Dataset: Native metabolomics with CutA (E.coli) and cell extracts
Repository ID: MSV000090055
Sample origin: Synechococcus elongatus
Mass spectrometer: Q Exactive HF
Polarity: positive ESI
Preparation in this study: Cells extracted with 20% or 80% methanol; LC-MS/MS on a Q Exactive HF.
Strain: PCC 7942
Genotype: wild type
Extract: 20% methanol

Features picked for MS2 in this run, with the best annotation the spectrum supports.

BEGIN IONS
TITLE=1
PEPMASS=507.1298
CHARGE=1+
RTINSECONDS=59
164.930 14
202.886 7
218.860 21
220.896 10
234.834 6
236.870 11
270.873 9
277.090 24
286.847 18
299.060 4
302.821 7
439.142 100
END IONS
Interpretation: Unknown.

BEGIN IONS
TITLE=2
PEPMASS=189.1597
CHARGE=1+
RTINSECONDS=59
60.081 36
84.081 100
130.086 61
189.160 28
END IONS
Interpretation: Ion formula C9H21N2O2+; adduct and structure open. Confidence 1.00.
Annotated peaks: 60.081 C3H10N+ | 84.081 C5H10N+ | 130.086 C6H12NO2+ | 189.160 C9H21N2O2+ precursor

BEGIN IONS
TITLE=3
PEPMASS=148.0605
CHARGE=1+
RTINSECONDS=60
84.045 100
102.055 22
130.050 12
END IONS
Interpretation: Neutral formula C5H9NO4 ([M+H]+); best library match glutamic acid, SMILES NC(CCC(=O)O)C(=O)O. Belongs to Carboxylic acids and derivatives.
Annotated peaks: 84.045 C4H6NO+ | 102.055 C4H8NO2+ | 130.050 C5H8NO3+

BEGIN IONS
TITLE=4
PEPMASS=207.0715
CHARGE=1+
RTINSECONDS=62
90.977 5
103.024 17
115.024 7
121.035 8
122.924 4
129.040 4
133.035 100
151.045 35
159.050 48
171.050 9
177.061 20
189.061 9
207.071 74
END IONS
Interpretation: Not annotated.

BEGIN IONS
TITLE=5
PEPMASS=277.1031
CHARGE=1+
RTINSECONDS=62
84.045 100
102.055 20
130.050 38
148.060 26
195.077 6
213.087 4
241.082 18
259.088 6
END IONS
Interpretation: [M+H]+ of C10H16N2O7: .gamma.-Glutamyl-L-glutamic Acid, NC(CCC(=O)NC(CCC(=O)O)C(=O)O)C(=O)O, or an isomer much like it. Class: Carboxylic acids and derivatives. Confidence 0.93.
Annotated peaks: 84.045 C4H6NO+ | 102.055 C4H8NO2+ | 130.050 C5H8NO3+ | 148.060 C5H10NO4+ | 195.077 C9H11N2O3+ | 213.087 C9H13N2O4+ | 241.082 C10H13N2O5+
Ranked candidates for C10H16N2O7 [M+H]+: 40% .gamma.-Glutamyl-L-glutamic Acid, NC(CCC(=O)NC(CCC(=O)O)C(=O)O)C(=O)O | 5% Glu-glu, NC(CCC(=O)O)C(=O)NC(CCC(=O)O)C(=O)O | 55% none of these

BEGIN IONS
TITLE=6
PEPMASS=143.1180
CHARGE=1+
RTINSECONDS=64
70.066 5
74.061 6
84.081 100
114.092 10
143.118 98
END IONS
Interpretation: Ion formula C7H15N2O+; adduct and structure open. Confidence 0.98.
Annotated peaks: 70.066 C4H8N+ | 74.061 C3H8NO+ | 84.081 C5H10N+ | 114.092 C6H12NO+ | 143.118 C7H15N2O+ precursor

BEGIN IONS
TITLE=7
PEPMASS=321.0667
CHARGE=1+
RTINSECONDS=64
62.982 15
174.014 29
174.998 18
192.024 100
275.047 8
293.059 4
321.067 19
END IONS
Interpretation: Unassigned.

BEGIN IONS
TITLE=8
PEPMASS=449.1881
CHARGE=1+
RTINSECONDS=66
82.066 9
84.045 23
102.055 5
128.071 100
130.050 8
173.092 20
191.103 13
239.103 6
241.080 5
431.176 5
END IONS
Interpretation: C17H29N4O10+; most likely C17H28N4O10 as [M+H]+. No structure assigned. Class: Carboxylic acids and derivatives. Confidence 1.00.
Annotated peaks: 82.066 C5H8N+ | 84.045 C4H6NO+ | 102.055 C4H8NO2+ | 128.071 C6H10NO2+ | 130.050 C5H8NO3+ | 173.092 C7H13N2O3+ | 191.103 C7H15N2O4+ | 239.103 C11H15N2O4+
Ranked candidates for C17H28N4O10 [M+H]+: 11% NC(CCCC(NC(=O)CCC(NC(=O)C(N)CCC(=O)O)C(=O)O)C(=O)O)C(=O)O (in silico) | 7% NC(CCCC(NC(=O)CCC(NC(=O)CCC(N)C(=O)O)C(=O)O)C(=O)O)C(=O)O (in silico) | 82% none of these

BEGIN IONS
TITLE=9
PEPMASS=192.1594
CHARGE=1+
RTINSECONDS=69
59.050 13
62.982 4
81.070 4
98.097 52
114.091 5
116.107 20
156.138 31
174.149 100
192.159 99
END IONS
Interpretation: Putatively Triisopropanolamine (C9H21NO3, [M+H]+): CC(O)CN(CC(C)O)CC(C)O.
Annotated peaks: 59.050 C3H7O+ | 81.070 C6H9+ | 98.097 C6H12N+ | 114.091 C6H12NO+ | 116.107 C6H14NO+ | 156.138 C9H18NO+ | 174.149 C9H20NO2+ | 192.159 C9H22NO3+ precursor

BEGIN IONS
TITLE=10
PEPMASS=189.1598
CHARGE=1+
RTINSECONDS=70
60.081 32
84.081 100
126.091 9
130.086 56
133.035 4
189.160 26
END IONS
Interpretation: Ion formula C9H21N2O2+; adduct and structure open. Class: Carboxylic acids and derivatives. Confidence 1.00.
Annotated peaks: 60.081 C3H10N+ | 84.081 C5H10N+ | 126.091 C7H12NO+ | 130.086 C6H12NO2+ | 189.160 C9H21N2O2+ precursor

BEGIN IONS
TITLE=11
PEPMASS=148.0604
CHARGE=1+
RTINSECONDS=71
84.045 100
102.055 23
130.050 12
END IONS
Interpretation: glutamic acid, C5H9NO4, [M+H]+, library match (level 2). SMILES NC(CCC(=O)O)C(=O)O.
Annotated peaks: 84.045 C4H6NO+ | 102.055 C4H8NO2+ | 130.050 C5H8NO3+

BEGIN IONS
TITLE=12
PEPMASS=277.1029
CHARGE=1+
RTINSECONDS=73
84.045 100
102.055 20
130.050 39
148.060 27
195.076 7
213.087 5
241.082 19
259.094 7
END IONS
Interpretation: [M+H]+ of C10H16N2O7: .gamma.-Glutamyl-L-glutamic Acid, NC(CCC(=O)NC(CCC(=O)O)C(=O)O)C(=O)O, or an isomer much like it. Class: Carboxylic acids and derivatives. Confidence 0.93.
Annotated peaks: 84.045 C4H6NO+ | 102.055 C4H8NO2+ | 130.050 C5H8NO3+ | 148.060 C5H10NO4+ | 195.076 C9H11N2O3+ | 213.087 C9H13N2O4+ | 241.082 C10H13N2O5+
Ranked candidates for C10H16N2O7 [M+H]+: 40% .gamma.-Glutamyl-L-glutamic Acid, NC(CCC(=O)NC(CCC(=O)O)C(=O)O)C(=O)O | 5% Glu-glu, NC(CCC(=O)O)C(=O)NC(CCC(=O)O)C(=O)O | 55% none of these

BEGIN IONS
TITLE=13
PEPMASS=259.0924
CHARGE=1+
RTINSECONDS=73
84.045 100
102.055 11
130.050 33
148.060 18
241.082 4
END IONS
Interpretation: Ion formula C10H15N2O6+; adduct and structure open. Class: Carboxylic acids and derivatives. Confidence 1.00.
Annotated peaks: 84.045 C4H6NO+ | 102.055 C4H8NO2+ | 130.050 C5H8NO3+ | 148.060 C5H10NO4+ | 241.082 C10H13N2O5+

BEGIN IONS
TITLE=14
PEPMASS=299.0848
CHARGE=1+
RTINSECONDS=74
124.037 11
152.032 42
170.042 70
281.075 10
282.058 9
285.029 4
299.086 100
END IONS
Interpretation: Ion formula C10H16N2NaO7+; adduct and structure open. Class: Carboxylic acids and derivatives. Confidence 0.99.
Annotated peaks: 124.037 C4H7NNaO2+ | 152.032 C5H7NNaO3+ | 170.042 C5H9NNaO4+ | 281.075 C10H14N2NaO6+ | 282.058 C10H13NNaO7+ | 299.086 C10H16N2NaO7+ precursor

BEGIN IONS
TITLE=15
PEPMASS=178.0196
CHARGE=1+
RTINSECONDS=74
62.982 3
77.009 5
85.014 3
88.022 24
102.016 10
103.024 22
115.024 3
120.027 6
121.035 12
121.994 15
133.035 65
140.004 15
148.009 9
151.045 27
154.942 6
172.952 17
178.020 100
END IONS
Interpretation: No confident match or formula.

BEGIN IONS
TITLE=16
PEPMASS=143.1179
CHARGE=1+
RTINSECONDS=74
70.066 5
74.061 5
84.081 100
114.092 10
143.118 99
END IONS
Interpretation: Ion formula C7H15N2O+; adduct and structure open. Confidence 0.98.
Annotated peaks: 70.066 C4H8N+ | 74.061 C3H8NO+ | 84.081 C5H10N+ | 114.092 C6H12NO+ | 143.118 C7H15N2O+ precursor

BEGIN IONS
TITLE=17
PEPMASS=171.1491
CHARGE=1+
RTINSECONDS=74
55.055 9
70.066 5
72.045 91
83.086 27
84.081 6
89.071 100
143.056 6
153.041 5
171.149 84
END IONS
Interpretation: C9H19N2O+; most likely C9H18N2O as [M+H]+. No structure assigned. Confidence 0.90.
Annotated peaks: 55.055 C4H7+ | 70.066 C4H8N+ | 72.045 C3H6NO+ | 83.086 C6H11+ | 84.081 C5H10N+ | 89.071 C3H9N2O+ | 171.149 C9H19N2O+ precursor
Ranked candidates for C9H18N2O [M+H]+: 28% 3-Cyclohexyl-1,1-dimethylurea, CN(C)C(=O)NC1CCCCC1 | 72% none of these

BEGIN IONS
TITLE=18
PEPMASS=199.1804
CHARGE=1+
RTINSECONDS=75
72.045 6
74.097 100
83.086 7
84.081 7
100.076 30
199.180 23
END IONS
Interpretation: C11H23N2O+; most likely C11H22N2O as [M+H]+. No structure assigned. Class: Organic carbonic acids and derivatives. Confidence 0.94.
Annotated peaks: 72.045 C3H6NO+ | 74.097 C4H12N+ | 83.086 C6H11+ | 84.081 C5H10N+ | 100.076 C5H10NO+ | 199.180 C11H23N2O+ precursor
Ranked candidates for C11H22N2O [M+H]+: 20% 3-cyclohexyl-1,1-diethylurea, CCN(CC)C(=O)NC1CCCCC1 | 80% none of these
